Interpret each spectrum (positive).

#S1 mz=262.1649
# Minor, <8%
156.010 202.017 163.005 218.130 185.082 [C9H13O4+] 144.991 184.006 260.145 144.067 [C6H10NO3+]
# Intermediate, 8-33%
144.102 [C7H14NO2+] 145.048 [C6H9O4+] 173.036 129.996 99.045 [C5H7O2+]
# Dominant, >33%
85.029 [C4H5O2+] 262.165 [C12H24NO5+ (precursor)]
Assignment: Level 3: CAR 5:0;O | C12H23NO5 | [M+H]+. RT 0.5 min.

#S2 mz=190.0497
# Minor, <8%
163.058 89.039 [C7H5+]
# Intermediate, 8-33%
144.044 [C9H6NO+] 116.049 [C8H6N+] 146.060
# Dominant, >33%
162.055 [C9H8NO2+]
Assignment: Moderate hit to Kynurenic acid, O=C(O)c1cc(=O)c2ccccc2[nH]1; C10H7NO3 as [M+H]+. The formula is firmer than the structure. The spectrum does not separate it from 1-oxo-1,2-dihydroisoquinoline-3-carboxylic acid (O=C(O)c1cc2ccccc2c(=O)[nH]1). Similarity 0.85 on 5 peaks. RT 1.2 min.

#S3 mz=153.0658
# Minor, <8%
78.035 [C5H4N+] 96.045 135.055 [C7H7N2O+] 109.049 95.013 151.061 84.045 [C4H6NO+] 137.042 109.076 110.035 82.065 [C5H8N+] 95.061 95.037 67.042
# Intermediate, 8-33%
126.055 92.050 [C6H6N+] 122.023 [C6H4NO2+] 80.050 [C5H6N+]
# Dominant, >33%
153.066 [C7H9N2O2+ (precursor)] 108.044 [C6H6NO+] 110.060 [C6H8NO+] 136.039 [C7H6NO2+]
Assignment: [M+H]+ of C7H8N2O2. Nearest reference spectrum N1-Methyl-2-pyridone-5-carboxamide, Cn1cc(C(=N)O)ccc1=O; the fit is partial, so an isomer is as likely. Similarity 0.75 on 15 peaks. RT 0.4 min.

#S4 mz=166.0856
# Minor, <8%
91.055 [C7H7+] 121.083 95.050 [C6H7O+] 93.070 [C7H9+] 77.040 149.045 104.058
# Intermediate, 8-33%
124.050 105.045
# Dominant, >33%
120.081 [C8H10N+] 103.054 [C8H7+]
Assignment: Formula C9H11NO2, ion [M+H]+. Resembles Phenylalanine (NC(Cc1ccccc1)C(=O)O) but not peak for peak; possibly an isomer. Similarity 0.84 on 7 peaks. RT 0.4 min.

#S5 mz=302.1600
# Minor, <8%
225.074 [C11H13O5+] 126.055 [C6H8NO2+] 121.027 [C7H5O2+] 141.018 [C6H5O4+] 188.063 114.065 159.063 [C7H11O4+] 95.086 [C7H11+] 84.960 129.079 163.041 300.146 219.051 200.023 101.057 128.045 115.075 [C6H11O2+] 300.188 192.055
# Intermediate, 8-33%
113.059 [C6H9O2+] 197.082 [C10H13O4+] 129.054 [C6H9O3+] 144.101 [C7H14NO2+] 202.107 [C9H16NO4+] 141.056 [C7H9O3+] 71.050 [C4H7O+] 219.019 201.007 243.084 [C11H15O6+] 125.067 95.011 [C5H3O2+] 182.995 145.050 [C6H9O4+]
# Dominant, >33%
85.029 [C4H5O2+] 127.039 [C6H7O3+] 302.160 [C14H24NO6+ (precursor)]
Assignment: acylcarnitine; CAR 7:2;O2; C14H23NO6; [M+H]+. RT 0.6 min.

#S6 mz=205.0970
# Minor, <8%
147.063 119.069 155.061 98.986 160.076
# Intermediate, 8-33%
132.080 [C9H10N+ (*Cc1c[nH]c2ccccc12)] 142.065 [C10H8N+] 130.065 [C9H8N+ indolylmethyl (quinolinium)] 117.058 159.092 [C10H11N2+ tryptophan immonium] 115.054 [C9H7+] 170.060 [C11H8NO+] 188.070 [C11H10NO2+] 84.960 91.054 [C7H7+]
# Dominant, >33%
146.060 [C9H8NO+] 118.065 [C8H8N+ (*c1c[nH]c2ccccc12)] 143.073 144.080 [C10H10N+]
Assignment: Tryptophan, C11H12N2O2, [M+H]+, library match (level 2). SMILES C(c1c[nH]c2ccccc12)C(N)C(=O)O. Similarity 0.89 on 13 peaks. RT 0.8 min.

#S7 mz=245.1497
# Minor, <8%
147.092 [C9H11N2+] 84.083 [C5H10N+] 193.037 98.986 68.051 124.078 199.090 183.053 140.070 [C7H10NO2+] 153.059 153.100 135.046 [C8H7O2+] 157.080 179.120 215.083 177.043
# Intermediate, 8-33%
184.096 [C9H14NO3+] 125.071 [C6H9N2O+] 133.069 156.102 [C8H14NO2+] 102.055 [C4H8NO2+] 184.064 243.165 125.024 [C6H5O3+] 182.099 84.962 197.162 138.089 [C8H12NO+] 118.086 [C5H12NO2+] 130.050 [C5H8NO3+]
# Dominant, >33%
132.065 [C5H10NO3+] 181.097 [C9H13N2O2+] 84.045 [C4H6NO+] 86.061 [C4H8NO+] 86.097 [C5H12N+] 72.082 [C4H10N+]
Assignment: Ion C11H21N2O4+, likely [M+H]+ of C11H20N2O4; structure open. Likely class: Carboxylic acids and derivatives. Confidence 0.96. RT 0.5 min.
Candidates for C11H20N2O4 [M+H]+, with the chance of each: isoleucyl-hydroxyproline, CCC(C)C(N)C(=O)N1CC(O)CC1C(=O)O (15%) | CC(C)CC(N)C(=O)N1CC(O)CC1C(=O)O (11%) | other (74%)

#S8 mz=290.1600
# Minor, <8%
288.146 259.033 128.071 [C6H10NO2+]
# Intermediate, 8-33%
129.054 [C6H9O3+] 111.045 [C6H7O2+] 144.102 [C7H14NO2+] 101.060 [C5H9O2+] 213.075 [C10H13O5+] 109.029 [C6H5O2+] 127.039 [C6H7O3+] 231.085 [C10H15O6+]
# Dominant, >33%
85.029 [C4H5O2+] 290.161 [C13H24NO6+ (precursor)]
Assignment: CAR 6:1;O2, C13H23NO6, [M+H]+; acylcarnitine by its class-specific fragments. RT 0.5 min.

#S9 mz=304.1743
# Minor, <8%
207.053 197.014 125.022 [C6H5O3+] 163.037 [C9H7O3+] 201.004 161.079 [C7H13O4+] 97.064 [C6H9O+] 157.020 247.046 175.027 217.066
# Intermediate, 8-33%
304.177 [C14H26NO6+ (precursor)] 302.196 143.071 [C7H11O3+] 144.103 [C7H14NO2+] 86.097 [C5H12N+] 171.034 95.086 [C7H11+] 227.093 [C11H15O5+] 153.022 233.034 115.075 [C6H11O2+] 81.070 [C6H9+] 132.102 [C6H14NO2+] 219.016 215.022 98.978 302.158 114.091 [C6H12NO+] 243.039 192.030 145.061 189.121
# Dominant, >33%
85.029 [C4H5O2+] 125.060 [C7H9O2+] 189.043
Assignment: [M+H]+ of CAR 7:1;O2, C14H25NO6 (rule-based lipid annotation). The places of the oxygens and of any double bond are not determined. RT 0.9 min.

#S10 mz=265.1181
# Minor, <8%
147.076 [C5H11N2O3+] 131.053 129.065 [C5H9N2O2+]
# Intermediate, 8-33%
136.076 [C8H10NO+ (*N=C(O)Cc1ccccc1)]
# Dominant, >33%
130.050 [C5H8NO3+ (*C(CCC(=N)O)C(=O)O)] 84.045 [C4H6NO+] 91.055 [C7H7+ benzyl/tropylium]
Assignment: [M+H]+ of Phenylacetylglutamine (C13H16N2O4); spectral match. C(O)(Cc1ccccc1)=NC(CCC(=N)O)C(=O)O. (Carboxylic acids and derivatives). RT 1.5 min.

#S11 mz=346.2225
# Minor, <8%
167.105 [C10H15O2+] 149.097 [C10H13O+] 181.073 168.065 [C8H10NO3+] 151.087 86.094 163.073 245.033 281.144 151.039 [C8H7O3+] 227.031 185.011 169.028 169.051 109.100 [C8H13+] 229.034 172.039 159.033
# Intermediate, 8-33%
139.113 [C9H15O+] 121.101 [C9H13+] 269.138 [C14H21O5+] 121.027 [C7H5O2+] 201.042 133.048 [C5H9O4+] 219.055 144.101 [C7H14NO2+] 199.030 239.128 183.032 251.125 [C14H19O4+] 93.070 [C7H9+] 81.070 [C6H9+] 132.044 [C8H6NO+] 168.105
# Dominant, >33%
346.222 [C17H32NO6+ (precursor)] 85.029 [C4H5O2+]
Assignment: [M+H]+ of CAR 10:1;O2, C17H31NO6 (rule-based lipid annotation). RT 0.7 min.

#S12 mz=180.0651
# Minor, <8%
106.038
# Intermediate, 8-33%
95.049 [C6H7O+] 77.040 [C6H5+]
# Dominant, >33%
105.035 [C7H5O+]
Assignment: Composition C9H10NO3+; not identified further. Likely class: Benzene and substituted derivatives. Confidence 1.00. RT 1.5 min.

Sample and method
Sample origin: Homo sapiens
Acquired on: impact
This injection: material: Urine; clinical group: non-type 1 diabetes; method: C18 RP-UHPLC, positive mode, Bruker Maxis Impact
Dataset: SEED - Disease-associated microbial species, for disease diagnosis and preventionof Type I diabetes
